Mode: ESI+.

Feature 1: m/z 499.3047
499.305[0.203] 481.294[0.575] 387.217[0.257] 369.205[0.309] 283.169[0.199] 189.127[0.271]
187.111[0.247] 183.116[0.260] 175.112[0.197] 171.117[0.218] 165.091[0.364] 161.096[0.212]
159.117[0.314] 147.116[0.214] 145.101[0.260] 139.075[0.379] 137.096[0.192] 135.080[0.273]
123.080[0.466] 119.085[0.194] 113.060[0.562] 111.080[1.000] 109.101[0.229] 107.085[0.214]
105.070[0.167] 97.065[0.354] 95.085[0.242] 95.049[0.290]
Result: Composition C30H43O6+; not identified further. Class: Steroids and steroid derivatives. RT 192 s.
Peaks: m/z 499.305 C30H43O6+ precursor; m/z 481.294 C30H41O5+ loss of H2O; m/z 387.217 C23H31O5+; m/z 369.205 C23H29O4+; m/z 283.169 C19H23O2+; m/z 189.127 C13H17O+; m/z 187.111 C13H15O+; m/z 183.116 C14H15+; m/z 175.112 C12H15O+; m/z 171.117 C13H15+; m/z 165.091 C10H13O2+; m/z 161.096 C11H13O+; m/z 159.117 C12H15+; m/z 147.116 C11H15+; m/z 145.101 C11H13+; m/z 139.075 C8H11O2+; m/z 137.096 C9H13O+; m/z 135.080 C9H11O+; m/z 123.080 C8H11O+; m/z 119.085 C9H11+; m/z 113.060 C6H9O2+; m/z 111.080 C7H11O+; m/z 109.101 C8H13+; m/z 107.085 C8H11+; m/z 105.070 C8H9+; m/z 97.065 C6H9O+; m/z 95.085 C7H11+; m/z 95.049 C6H7O+

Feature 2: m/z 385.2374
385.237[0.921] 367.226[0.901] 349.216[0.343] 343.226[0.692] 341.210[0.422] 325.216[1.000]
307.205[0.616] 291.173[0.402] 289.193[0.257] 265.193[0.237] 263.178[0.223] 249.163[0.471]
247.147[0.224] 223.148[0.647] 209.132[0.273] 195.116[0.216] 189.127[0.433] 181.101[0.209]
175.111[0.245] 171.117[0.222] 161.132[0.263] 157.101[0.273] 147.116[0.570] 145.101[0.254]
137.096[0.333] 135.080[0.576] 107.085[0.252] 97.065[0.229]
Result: Composition C24H33O4+; not identified further. Possibly formed in the source. RT 193 s.
Peaks: m/z 385.237 C24H33O4+ precursor; m/z 367.226 C24H31O3+ loss of H2O; m/z 349.216 C24H29O2+ loss of 2 H2O; m/z 343.226 C22H31O3+ loss of C2H2O; m/z 341.210 C22H29O3+ loss of C2H4O; m/z 325.216 C22H29O2+ loss of C2H4O2; m/z 307.205 C22H27O+ loss of C2H6O3; m/z 291.173 C21H23O+ loss of C3H10O3; m/z 249.163 C19H21+; m/z 223.148 C17H19+; m/z 209.132 C16H17+; m/z 195.116 C15H15+; m/z 189.127 C13H17O+; m/z 181.101 C14H13+; m/z 175.111 C12H15O+; m/z 171.117 C13H15+; m/z 161.132 C12H17+; m/z 157.101 C12H13+; m/z 147.116 C11H15+; m/z 145.101 C11H13+; m/z 137.096 C9H13O+; m/z 135.080 C9H11O+; m/z 107.085 C8H11+; m/z 97.065 C6H9O+

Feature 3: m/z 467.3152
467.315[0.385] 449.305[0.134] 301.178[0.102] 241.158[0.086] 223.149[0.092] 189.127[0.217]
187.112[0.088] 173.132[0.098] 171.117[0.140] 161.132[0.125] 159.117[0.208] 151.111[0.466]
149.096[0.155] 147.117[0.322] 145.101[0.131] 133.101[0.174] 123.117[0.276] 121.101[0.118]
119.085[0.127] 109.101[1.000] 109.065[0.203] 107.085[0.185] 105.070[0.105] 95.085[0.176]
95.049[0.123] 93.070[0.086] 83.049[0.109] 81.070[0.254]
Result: Composition C30H43O4+; not identified further. Possibly formed in the source. RT 194 s.
Peaks: m/z 467.315 C30H43O4+ precursor; m/z 449.305 C30H41O3+ loss of H2O; m/z 301.178 C19H25O3+; m/z 241.158 C17H21O+; m/z 189.127 C13H17O+; m/z 187.112 C13H15O+; m/z 173.132 C13H17+; m/z 171.117 C13H15+; m/z 161.132 C12H17+; m/z 159.117 C12H15+; m/z 151.111 C10H15O+; m/z 149.096 C10H13O+; m/z 147.117 C11H15+; m/z 145.101 C11H13+; m/z 133.101 C10H13+; m/z 123.117 C9H15+; m/z 121.101 C9H13+; m/z 119.085 C9H11+; m/z 109.101 C8H13+; m/z 109.065 C7H9O+; m/z 107.085 C8H11+; m/z 105.070 C8H9+; m/z 95.085 C7H11+; m/z 95.049 C6H7O+; m/z 93.070 C7H9+; m/z 83.049 C5H7O+; m/z 81.070 C6H9+

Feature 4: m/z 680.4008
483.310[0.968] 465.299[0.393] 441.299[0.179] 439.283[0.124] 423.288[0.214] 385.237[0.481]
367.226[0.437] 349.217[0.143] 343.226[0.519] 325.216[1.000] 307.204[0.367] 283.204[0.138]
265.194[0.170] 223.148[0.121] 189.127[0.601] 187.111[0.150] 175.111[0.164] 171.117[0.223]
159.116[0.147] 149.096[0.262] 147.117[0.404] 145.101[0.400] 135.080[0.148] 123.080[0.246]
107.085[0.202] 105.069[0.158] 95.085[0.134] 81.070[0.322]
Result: Ion C36H58NO11+, likely [M+NH4]+ of C36H54O11; structure open. Class: Steroids and steroid derivatives. RT 197 s.
Peaks: m/z 483.310 C30H43O5+; m/z 441.299 C28H41O4+; m/z 439.283 C28H39O4+; m/z 423.288 C28H39O3+; m/z 385.237 C24H33O4+; m/z 367.226 C24H31O3+; m/z 349.217 C24H29O2+; m/z 343.226 C22H31O3+; m/z 325.216 C22H29O2+; m/z 307.204 C22H27O+; m/z 265.194 C20H25+; m/z 223.148 C17H19+; m/z 189.127 C13H17O+; m/z 187.111 C13H15O+; m/z 175.111 C12H15O+; m/z 171.117 C13H15+; m/z 159.116 C12H15+; m/z 149.096 C10H13O+; m/z 147.117 C11H15+; m/z 145.101 C11H13+; m/z 135.080 C9H11O+; m/z 123.080 C8H11O+; m/z 107.085 C8H11+; m/z 105.069 C8H9+; m/z 95.085 C7H11+; m/z 81.070 C6H9+

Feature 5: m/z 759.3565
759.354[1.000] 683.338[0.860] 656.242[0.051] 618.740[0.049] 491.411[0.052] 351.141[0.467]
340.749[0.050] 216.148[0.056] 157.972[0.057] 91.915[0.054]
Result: Ion C38H56NaO14+, likely [M+Na]+ of C38H56O14; structure open. Class: Steroids and steroid derivatives. RT 198 s.
Chance of each structure for C38H56O14 [M+Na]+: CC(=O)OC(C)(C)C=CC(=O)C(C)(O)C1C(O)CC2(C)C3CC=C4C(CC(OC5OC(CO)C(O)C(O)C5O)C(=O)C4(C)C)C3(CO)C(=O)CC12C (11%); CC(C)(C=CC(=O)C(C)(O)C1C(O)CC2(C)C3CC=C4C(CC(OC5OC(CO)C(O)C(O)C5O)C(=O)C4(C)C)C3(C)C(=O)CC12C)OC(=O)CO (in silico) (11%); something else (78%)
Peaks: m/z 759.354 C38H56NaO14+ precursor; m/z 683.338 C36H52NaO11+ loss of C2H4O3; m/z 351.141 C16H24NaO7+

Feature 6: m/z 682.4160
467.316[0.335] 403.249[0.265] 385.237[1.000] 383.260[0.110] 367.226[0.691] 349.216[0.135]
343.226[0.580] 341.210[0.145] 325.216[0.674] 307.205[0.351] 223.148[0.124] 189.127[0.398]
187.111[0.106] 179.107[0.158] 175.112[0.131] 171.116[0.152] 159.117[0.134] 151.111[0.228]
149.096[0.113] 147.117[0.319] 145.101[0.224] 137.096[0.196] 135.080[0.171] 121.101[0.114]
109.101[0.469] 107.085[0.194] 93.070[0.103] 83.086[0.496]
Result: Ion C36H60NO11+, likely [M+NH4]+ of C36H56O11; structure open. Class: Steroids and steroid derivatives. RT 201 s.
Peaks: m/z 403.249 C24H35O5+; m/z 385.237 C24H33O4+; m/z 367.226 C24H31O3+; m/z 349.216 C24H29O2+; m/z 343.226 C22H31O3+; m/z 341.210 C22H29O3+; m/z 325.216 C22H29O2+; m/z 307.205 C22H27O+; m/z 223.148 C17H19+; m/z 189.127 C13H17O+; m/z 187.111 C13H15O+; m/z 179.107 C11H15O2+; m/z 175.112 C12H15O+; m/z 171.116 C13H15+; m/z 159.117 C12H15+; m/z 151.111 C10H15O+; m/z 149.096 C10H13O+; m/z 147.117 C11H15+; m/z 145.101 C11H13+; m/z 137.096 C9H13O+; m/z 135.080 C9H11O+; m/z 121.101 C9H13+; m/z 109.101 C8H13+; m/z 107.085 C8H11+; m/z 93.070 C7H9+; m/z 83.086 C6H11+

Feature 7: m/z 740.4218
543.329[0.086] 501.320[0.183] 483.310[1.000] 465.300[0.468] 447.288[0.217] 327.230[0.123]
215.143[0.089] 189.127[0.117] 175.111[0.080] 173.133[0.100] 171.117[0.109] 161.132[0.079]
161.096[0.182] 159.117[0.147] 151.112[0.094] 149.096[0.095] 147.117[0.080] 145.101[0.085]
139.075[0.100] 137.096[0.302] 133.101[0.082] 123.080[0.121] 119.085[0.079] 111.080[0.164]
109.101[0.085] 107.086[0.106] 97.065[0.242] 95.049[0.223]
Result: Ion C38H62NO13+, likely [M+NH4]+ of C38H58O13; structure open. Class: Steroids and steroid derivatives. RT 203 s.
Chance of each structure for C38H58O13 [M+NH4]+: CC(=O)OC(C)(C)C=CC(=O)C(C)(O)C1C(O)CC2(C)C3CC=C4C(CC(OC5OC(CO)C(O)C(O)C5O)C(O)C4(C)C)C3(C)C(=O)CC12C (20%); something else (80%)
Peaks: m/z 501.320 C30H45O6+; m/z 483.310 C30H43O5+; m/z 327.230 C22H31O2+; m/z 215.143 C15H19O+; m/z 189.127 C13H17O+; m/z 175.111 C12H15O+; m/z 173.133 C13H17+; m/z 171.117 C13H15+; m/z 161.132 C12H17+; m/z 161.096 C11H13O+; m/z 159.117 C12H15+; m/z 151.112 C10H15O+; m/z 149.096 C10H13O+; m/z 147.117 C11H15+; m/z 145.101 C11H13+; m/z 139.075 C8H11O2+; m/z 137.096 C9H13O+; m/z 133.101 C10H13+; m/z 123.080 C8H11O+; m/z 119.085 C9H11+; m/z 111.080 C7H11O+; m/z 109.101 C8H13+; m/z 107.086 C8H11+; m/z 97.065 C6H9O+; m/z 95.049 C6H7O+

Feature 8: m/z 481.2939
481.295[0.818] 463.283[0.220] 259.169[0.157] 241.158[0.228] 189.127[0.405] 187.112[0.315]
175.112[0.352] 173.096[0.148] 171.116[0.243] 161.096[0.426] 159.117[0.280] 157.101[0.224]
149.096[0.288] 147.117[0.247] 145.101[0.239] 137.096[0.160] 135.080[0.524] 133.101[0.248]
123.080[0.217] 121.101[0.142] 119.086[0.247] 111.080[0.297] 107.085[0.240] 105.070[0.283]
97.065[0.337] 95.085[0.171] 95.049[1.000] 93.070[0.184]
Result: Composition C30H41O5+; not identified further. RT 207 s.
Peaks: m/z 481.295 C30H41O5+ precursor; m/z 463.283 C30H39O4+ loss of H2O; m/z 259.169 C17H23O2+; m/z 241.158 C17H21O+; m/z 189.127 C13H17O+; m/z 187.112 C13H15O+; m/z 175.112 C12H15O+; m/z 173.096 C12H13O+; m/z 171.116 C13H15+; m/z 161.096 C11H13O+; m/z 159.117 C12H15+; m/z 157.101 C12H13+; m/z 149.096 C10H13O+; m/z 147.117 C11H15+; m/z 145.101 C11H13+; m/z 137.096 C9H13O+; m/z 135.080 C9H11O+; m/z 133.101 C10H13+; m/z 123.080 C8H11O+; m/z 121.101 C9H13+; m/z 119.086 C9H11+; m/z 111.080 C7H11O+; m/z 107.085 C8H11+; m/z 105.070 C8H9+; m/z 97.065 C6H9O+; m/z 95.085 C7H11+; m/z 95.049 C6H7O+; m/z 93.070 C7H9+

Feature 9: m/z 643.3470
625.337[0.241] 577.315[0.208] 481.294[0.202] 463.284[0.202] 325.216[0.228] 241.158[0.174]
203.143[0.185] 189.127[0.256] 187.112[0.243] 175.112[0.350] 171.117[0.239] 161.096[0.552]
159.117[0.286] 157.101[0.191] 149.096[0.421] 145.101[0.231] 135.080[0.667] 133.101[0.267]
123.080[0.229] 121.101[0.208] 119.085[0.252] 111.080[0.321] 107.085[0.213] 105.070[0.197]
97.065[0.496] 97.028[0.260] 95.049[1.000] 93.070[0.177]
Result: Composition C36H51O10+; not identified further. Class: Steroids and steroid derivatives. RT 208 s.
Peaks: m/z 625.337 C36H49O9+ loss of H2O; m/z 577.315 C35H45O7+ loss of CH6O3; m/z 481.294 C30H41O5+; m/z 463.284 C30H39O4+; m/z 325.216 C22H29O2+; m/z 241.158 C17H21O+; m/z 203.143 C14H19O+; m/z 189.127 C13H17O+; m/z 187.112 C13H15O+; m/z 175.112 C12H15O+; m/z 171.117 C13H15+; m/z 161.096 C11H13O+; m/z 159.117 C12H15+; m/z 157.101 C12H13+; m/z 149.096 C10H13O+; m/z 145.101 C11H13+; m/z 135.080 C9H11O+; m/z 133.101 C10H13+; m/z 123.080 C8H11O+; m/z 121.101 C9H13+; m/z 119.085 C9H11+; m/z 111.080 C7H11O+; m/z 107.085 C8H11+; m/z 105.070 C8H9+; m/z 97.065 C6H9O+; m/z 97.028 C5H5O2+; m/z 95.049 C6H7O+; m/z 93.070 C7H9+

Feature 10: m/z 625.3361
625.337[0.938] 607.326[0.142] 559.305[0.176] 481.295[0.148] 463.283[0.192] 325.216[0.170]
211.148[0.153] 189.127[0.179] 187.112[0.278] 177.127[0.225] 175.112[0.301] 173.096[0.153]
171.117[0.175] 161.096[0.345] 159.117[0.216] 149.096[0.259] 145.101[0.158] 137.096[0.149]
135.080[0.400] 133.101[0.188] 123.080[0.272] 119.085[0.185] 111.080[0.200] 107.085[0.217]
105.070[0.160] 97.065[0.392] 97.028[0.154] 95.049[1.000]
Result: Composition C36H49O9+; not identified further. RT 208 s.
Peaks: m/z 625.337 C36H49O9+ precursor; m/z 607.326 C36H47O8+ loss of H2O; m/z 559.305 C35H43O6+ loss of CH6O3; m/z 481.295 C30H41O5+; m/z 463.283 C30H39O4+; m/z 325.216 C22H29O2+; m/z 211.148 C16H19+; m/z 189.127 C13H17O+; m/z 187.112 C13H15O+; m/z 177.127 C12H17O+; m/z 175.112 C12H15O+; m/z 173.096 C12H13O+; m/z 171.117 C13H15+; m/z 161.096 C11H13O+; m/z 159.117 C12H15+; m/z 149.096 C10H13O+; m/z 145.101 C11H13+; m/z 137.096 C9H13O+; m/z 135.080 C9H11O+; m/z 133.101 C10H13+; m/z 123.080 C8H11O+; m/z 119.085 C9H11+; m/z 111.080 C7H11O+; m/z 107.085 C8H11+; m/z 105.070 C8H9+; m/z 97.065 C6H9O+; m/z 97.028 C5H5O2+; m/z 95.049 C6H7O+

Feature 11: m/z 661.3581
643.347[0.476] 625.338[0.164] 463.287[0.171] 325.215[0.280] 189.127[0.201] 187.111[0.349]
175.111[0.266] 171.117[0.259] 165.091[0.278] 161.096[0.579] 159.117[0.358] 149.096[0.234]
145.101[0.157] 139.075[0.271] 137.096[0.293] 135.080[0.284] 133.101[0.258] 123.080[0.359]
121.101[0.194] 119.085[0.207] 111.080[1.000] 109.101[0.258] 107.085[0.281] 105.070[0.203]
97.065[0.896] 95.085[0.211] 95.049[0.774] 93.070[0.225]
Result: Level 3: related to the [M+H-H2O]+ ion of 3-Epi-Isocucurbitacin D, CC(C)(O)C=CC(=O)C(C)(O)C1C(O)CC2(C)C3CC=C4C(CC(=O)C(O)C4(C)C)C3(C)C(=O)CC12C, with +C6H10O5 (+162.0528 Da). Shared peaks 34, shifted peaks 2. Ion formula C36H53O11+. Likely change: a hexose added (glycoside). The scaffold is a hypothesis. RT 209 s.
Peaks: m/z 643.347 C36H51O10+ loss of H2O; m/z 625.338 C36H49O9+ loss of 2 H2O; m/z 325.215 C22H29O2+; m/z 189.127 C13H17O+; m/z 187.111 C13H15O+; m/z 175.111 C12H15O+; m/z 171.117 C13H15+; m/z 165.091 C10H13O2+; m/z 161.096 C11H13O+; m/z 159.117 C12H15+; m/z 149.096 C10H13O+; m/z 145.101 C11H13+; m/z 139.075 C8H11O2+; m/z 137.096 C9H13O+; m/z 135.080 C9H11O+; m/z 133.101 C10H13+; m/z 123.080 C8H11O+; m/z 121.101 C9H13+; m/z 119.085 C9H11+; m/z 111.080 C7H11O+; m/z 109.101 C8H13+; m/z 107.085 C8H11+; m/z 105.070 C8H9+; m/z 97.065 C6H9O+; m/z 95.085 C7H11+; m/z 95.049 C6H7O+; m/z 93.070 C7H9+

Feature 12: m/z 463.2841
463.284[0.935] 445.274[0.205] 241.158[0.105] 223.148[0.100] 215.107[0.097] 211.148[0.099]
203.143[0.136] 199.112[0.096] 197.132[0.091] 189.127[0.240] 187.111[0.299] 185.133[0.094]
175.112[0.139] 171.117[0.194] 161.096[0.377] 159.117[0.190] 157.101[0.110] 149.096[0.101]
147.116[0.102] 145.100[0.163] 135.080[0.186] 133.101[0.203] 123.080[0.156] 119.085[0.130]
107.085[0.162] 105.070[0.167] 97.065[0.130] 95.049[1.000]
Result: Best ion formula, uncertain: C30H39O4+. RT 209 s.
Peaks: m/z 463.284 C30H39O4+ precursor; m/z 445.274 C30H37O3+ loss of H2O; m/z 241.158 C17H21O+; m/z 223.148 C17H19+; m/z 215.107 C14H15O2+; m/z 211.148 C16H19+; m/z 203.143 C14H19O+; m/z 199.112 C14H15O+; m/z 197.132 C15H17+; m/z 189.127 C13H17O+; m/z 187.111 C13H15O+; m/z 185.133 C14H17+; m/z 175.112 C12H15O+; m/z 171.117 C13H15+; m/z 161.096 C11H13O+; m/z 159.117 C12H15+; m/z 157.101 C12H13+; m/z 149.096 C10H13O+; m/z 147.116 C11H15+; m/z 145.100 C11H13+; m/z 135.080 C9H11O+; m/z 133.101 C10H13+; m/z 123.080 C8H11O+; m/z 119.085 C9H11+; m/z 107.085 C8H11+; m/z 105.070 C8H9+; m/z 97.065 C6H9O+; m/z 95.049 C6H7O+

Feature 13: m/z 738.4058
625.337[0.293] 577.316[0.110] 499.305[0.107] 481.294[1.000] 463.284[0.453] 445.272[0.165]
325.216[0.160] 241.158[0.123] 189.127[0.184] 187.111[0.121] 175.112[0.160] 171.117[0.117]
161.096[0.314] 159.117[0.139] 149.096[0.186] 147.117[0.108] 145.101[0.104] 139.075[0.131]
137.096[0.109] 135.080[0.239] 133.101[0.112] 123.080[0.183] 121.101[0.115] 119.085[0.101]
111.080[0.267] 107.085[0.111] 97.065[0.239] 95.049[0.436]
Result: Formula C38H56O13, ion [M+NH4]+. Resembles Cucurbitacin B 2-O-beta-D-glucoside (CC(=O)OC(C)(C)C=CC(=O)C(C)(O)C1C(O)CC2(C)C3CC=C4C(CC(OC5OC(CO)C(O)C(O)C5O)C(=O)C4(C)C)C3(C)C(=O)CC12C) but not peak for peak; possibly an isomer. Compound class: Steroids and steroid derivatives. RT 211 s.
Peaks: m/z 481.294 C30H41O5+; m/z 325.216 C22H29O2+; m/z 241.158 C17H21O+; m/z 189.127 C13H17O+; m/z 187.111 C13H15O+; m/z 175.112 C12H15O+; m/z 171.117 C13H15+; m/z 161.096 C11H13O+; m/z 159.117 C12H15+; m/z 149.096 C10H13O+; m/z 147.117 C11H15+; m/z 145.101 C11H13+; m/z 139.075 C8H11O2+; m/z 137.096 C9H13O+; m/z 135.080 C9H11O+; m/z 133.101 C10H13+; m/z 123.080 C8H11O+; m/z 121.101 C9H13+; m/z 119.085 C9H11+; m/z 111.080 C7H11O+; m/z 107.085 C8H11+; m/z 97.065 C6H9O+; m/z 95.049 C6H7O+

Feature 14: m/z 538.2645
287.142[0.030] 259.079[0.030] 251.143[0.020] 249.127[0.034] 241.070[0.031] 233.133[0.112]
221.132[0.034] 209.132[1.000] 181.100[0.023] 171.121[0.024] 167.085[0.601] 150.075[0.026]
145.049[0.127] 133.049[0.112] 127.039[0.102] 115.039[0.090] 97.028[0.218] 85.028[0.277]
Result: Ion C27H40NO10+, likely [M+NH4]+ of C27H36O10; structure open. RT 217 s.
Peaks: m/z 233.133 C18H17+; m/z 209.132 C16H17+; m/z 167.085 C13H11+; m/z 145.049 C6H9O4+; m/z 133.049 C5H9O4+; m/z 127.039 C6H7O3+; m/z 115.039 C5H7O3+; m/z 97.028 C5H5O2+; m/z 85.028 C4H5O2+

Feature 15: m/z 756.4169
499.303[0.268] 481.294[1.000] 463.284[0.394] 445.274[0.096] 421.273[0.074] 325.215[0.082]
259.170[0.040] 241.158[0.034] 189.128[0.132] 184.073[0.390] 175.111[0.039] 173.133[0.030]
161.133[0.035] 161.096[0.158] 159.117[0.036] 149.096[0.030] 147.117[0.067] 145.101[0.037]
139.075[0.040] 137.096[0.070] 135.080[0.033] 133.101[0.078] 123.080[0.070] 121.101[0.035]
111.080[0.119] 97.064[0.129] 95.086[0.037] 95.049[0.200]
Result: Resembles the [M+NH4]+ spectrum of Cucurbitacin B 2-O-beta-D-glucoside (CC(=O)OC(C)(C)C=CC(=O)C(C)(O)C1C(O)CC2(C)C3CC=C4C(CC(OC5OC(CO)C(O)C(O)C5O)C(=O)C4(C)C)C3(C)C(=O)CC12C, m/z 738.4059); the precursor differs by +H2O. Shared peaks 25, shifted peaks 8. That gives C38H62NO14+. The link is tentative. RT 221 s.
Peaks: m/z 499.303 C30H43O6+; m/z 325.215 C22H29O2+; m/z 259.170 C17H23O2+; m/z 241.158 C17H21O+; m/z 189.128 C13H17O+; m/z 175.111 C12H15O+; m/z 161.133 C12H17+; m/z 161.096 C11H13O+; m/z 159.117 C12H15+; m/z 149.096 C10H13O+; m/z 147.117 C11H15+; m/z 145.101 C11H13+; m/z 139.075 C8H11O2+; m/z 137.096 C9H13O+; m/z 135.080 C9H11O+; m/z 133.101 C10H13+; m/z 123.080 C8H11O+; m/z 121.101 C9H13+; m/z 111.080 C7H11O+; m/z 97.064 C6H9O+; m/z 95.086 C7H11+; m/z 95.049 C6H7O+

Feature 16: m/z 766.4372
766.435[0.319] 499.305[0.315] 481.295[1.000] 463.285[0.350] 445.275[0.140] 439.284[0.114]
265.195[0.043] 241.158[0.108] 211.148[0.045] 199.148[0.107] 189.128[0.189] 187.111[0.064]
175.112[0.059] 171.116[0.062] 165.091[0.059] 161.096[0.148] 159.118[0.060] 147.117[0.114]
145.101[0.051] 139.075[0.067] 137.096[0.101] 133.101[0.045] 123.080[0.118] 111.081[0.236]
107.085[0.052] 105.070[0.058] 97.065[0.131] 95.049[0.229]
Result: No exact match. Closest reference: Cucurbitacin B 2-O-beta-D-glucoside, CC(=O)OC(C)(C)C=CC(=O)C(C)(O)C1C(O)CC2(C)C3CC=C4C(CC(OC5OC(CO)C(O)C(O)C5O)C(=O)C4(C)C)C3(C)C(=O)CC12C ([M+NH4]+ 738.4059), shifted by +28.0313 (+C2H4). (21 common, 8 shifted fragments) That gives C40H60O13 ([M+NH4]+). The formula is firmer than the structure. RT 222 s.
Peaks: m/z 766.435 C40H64NO13+ precursor; m/z 499.305 C30H43O6+; m/z 481.295 C30H41O5+; m/z 241.158 C17H21O+; m/z 211.148 C16H19+; m/z 199.148 C15H19+; m/z 189.128 C13H17O+; m/z 187.111 C13H15O+; m/z 175.112 C12H15O+; m/z 171.116 C13H15+; m/z 161.096 C11H13O+; m/z 159.118 C12H15+; m/z 147.117 C11H15+; m/z 145.101 C11H13+; m/z 139.075 C8H11O2+; m/z 137.096 C9H13O+; m/z 133.101 C10H13+; m/z 123.080 C8H11O+; m/z 111.081 C7H11O+; m/z 107.085 C8H11+; m/z 105.070 C8H9+; m/z 97.065 C6H9O+; m/z 95.049 C6H7O+

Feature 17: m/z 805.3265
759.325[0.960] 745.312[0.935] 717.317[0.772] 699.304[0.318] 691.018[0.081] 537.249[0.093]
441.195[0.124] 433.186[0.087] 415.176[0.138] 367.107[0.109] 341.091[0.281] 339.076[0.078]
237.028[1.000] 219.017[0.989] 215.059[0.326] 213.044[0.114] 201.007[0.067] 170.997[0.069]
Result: Not annotated. RT 223 s.

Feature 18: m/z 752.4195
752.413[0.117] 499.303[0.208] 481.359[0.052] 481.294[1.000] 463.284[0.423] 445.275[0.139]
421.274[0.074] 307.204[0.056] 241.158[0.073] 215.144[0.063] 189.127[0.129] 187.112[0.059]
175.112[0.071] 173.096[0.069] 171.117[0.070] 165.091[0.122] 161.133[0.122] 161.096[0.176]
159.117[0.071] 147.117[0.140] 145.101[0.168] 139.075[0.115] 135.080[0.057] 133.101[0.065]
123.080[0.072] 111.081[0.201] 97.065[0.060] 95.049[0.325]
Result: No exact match. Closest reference: Cucurbitacin B 2-O-beta-D-glucoside, CC(=O)OC(C)(C)C=CC(=O)C(C)(O)C1C(O)CC2(C)C3CC=C4C(CC(OC5OC(CO)C(O)C(O)C5O)C(=O)C4(C)C)C3(C)C(=O)CC12C ([M+NH4]+ 738.4059), shifted by +14.0157 (+CH2). 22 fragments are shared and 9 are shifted. That gives C39H58O13 ([M+NH4]+). The scaffold is a hypothesis. RT 223 s.
Peaks: m/z 752.413 C39H62NO13+ precursor; m/z 499.303 C30H43O6+; m/z 481.294 C30H41O5+; m/z 421.274 C28H37O3+; m/z 241.158 C17H21O+; m/z 189.127 C13H17O+; m/z 187.112 C13H15O+; m/z 175.112 C12H15O+; m/z 171.117 C13H15+; m/z 161.133 C12H17+; m/z 161.096 C11H13O+; m/z 159.117 C12H15+; m/z 147.117 C11H15+; m/z 145.101 C11H13+; m/z 139.075 C8H11O2+; m/z 135.080 C9H11O+; m/z 133.101 C10H13+; m/z 123.080 C8H11O+; m/z 111.081 C7H11O+; m/z 97.065 C6H9O+; m/z 95.049 C6H7O+

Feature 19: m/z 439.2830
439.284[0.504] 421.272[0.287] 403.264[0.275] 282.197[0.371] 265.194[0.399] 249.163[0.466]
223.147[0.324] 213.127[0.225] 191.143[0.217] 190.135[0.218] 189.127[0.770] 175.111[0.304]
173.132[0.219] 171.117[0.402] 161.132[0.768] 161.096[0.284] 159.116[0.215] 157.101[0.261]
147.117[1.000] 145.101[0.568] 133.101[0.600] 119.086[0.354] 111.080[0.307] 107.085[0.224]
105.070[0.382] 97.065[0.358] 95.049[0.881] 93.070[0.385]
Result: Composition C28H39O4+; not identified further. Class: Steroids and steroid derivatives. RT 224 s.
Peaks: m/z 439.284 C28H39O4+ precursor; m/z 403.264 C28H35O2+ loss of 2 H2O; m/z 282.197 C20H26O+•; m/z 265.194 C20H25+; m/z 249.163 C19H21+; m/z 223.147 C17H19+; m/z 213.127 C15H17O+; m/z 191.143 C13H19O+; m/z 190.135 C13H18O+•; m/z 189.127 C13H17O+; m/z 175.111 C12H15O+; m/z 173.132 C13H17+; m/z 171.117 C13H15+; m/z 161.132 C12H17+; m/z 161.096 C11H13O+; m/z 159.116 C12H15+; m/z 157.101 C12H13+; m/z 147.117 C11H15+; m/z 145.101 C11H13+; m/z 133.101 C10H13+; m/z 119.086 C9H11+; m/z 111.080 C7H11O+; m/z 107.085 C8H11+; m/z 105.070 C8H9+; m/z 97.065 C6H9O+; m/z 95.049 C6H7O+; m/z 93.070 C7H9+

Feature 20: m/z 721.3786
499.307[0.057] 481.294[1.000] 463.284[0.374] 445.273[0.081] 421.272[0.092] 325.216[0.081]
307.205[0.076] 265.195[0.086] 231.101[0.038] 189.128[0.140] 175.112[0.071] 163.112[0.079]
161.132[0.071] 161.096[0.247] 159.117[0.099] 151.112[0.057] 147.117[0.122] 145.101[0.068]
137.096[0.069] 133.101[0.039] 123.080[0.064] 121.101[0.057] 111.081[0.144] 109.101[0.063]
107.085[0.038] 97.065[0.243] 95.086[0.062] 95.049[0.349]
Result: [M+H]+ of Cucurbitacin B 2-O-beta-D-glucoside (C38H56O13); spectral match. CC(=O)OC(C)(C)C=CC(=O)C(C)(O)C1C(O)CC2(C)C3CC=C4C(CC(OC5OC(CO)C(O)C(O)C5O)C(=O)C4(C)C)C3(C)C(=O)CC12C Isomers are not excluded. Class: Lipids and lipid-like molecules > Steroids and steroid derivatives. RT 225 s.
Peaks: m/z 481.294 C30H41O5+; m/z 463.284 C30H39O4+; m/z 421.272 C28H37O3+; m/z 325.216 C22H29O2+; m/z 307.205 C22H27O+; m/z 265.195 C20H25+; m/z 231.101 C14H15O3+; m/z 189.128 C13H17O+; m/z 175.112 C12H15O+; m/z 163.112 C11H15O+; m/z 161.132 C12H17+; m/z 161.096 C11H13O+; m/z 159.117 C12H15+; m/z 151.112 C10H15O+; m/z 147.117 C11H15+; m/z 145.101 C11H13+; m/z 137.096 C9H13O+; m/z 133.101 C10H13+; m/z 123.080 C8H11O+; m/z 121.101 C9H13+; m/z 111.081 C7H11O+; m/z 109.101 C8H13+; m/z 107.085 C8H11+; m/z 97.065 C6H9O+; m/z 95.086 C7H11+; m/z 95.049 C6H7O+

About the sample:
Organism: Cucumis melo and Bacillus subtilis
Mass spectrometer: Q Exactive
Preparation in this study: Root extracts from bacterized melon seeds after 5 days, analysed by LC-MS/MS on a Q Exactive.
Sample metadata: genotype: bslA knockout; material: seed root; time: 5 days; setting: root position: mitad
Study: Bacterized roots 3
Keywords: bacterial interactions
MassIVE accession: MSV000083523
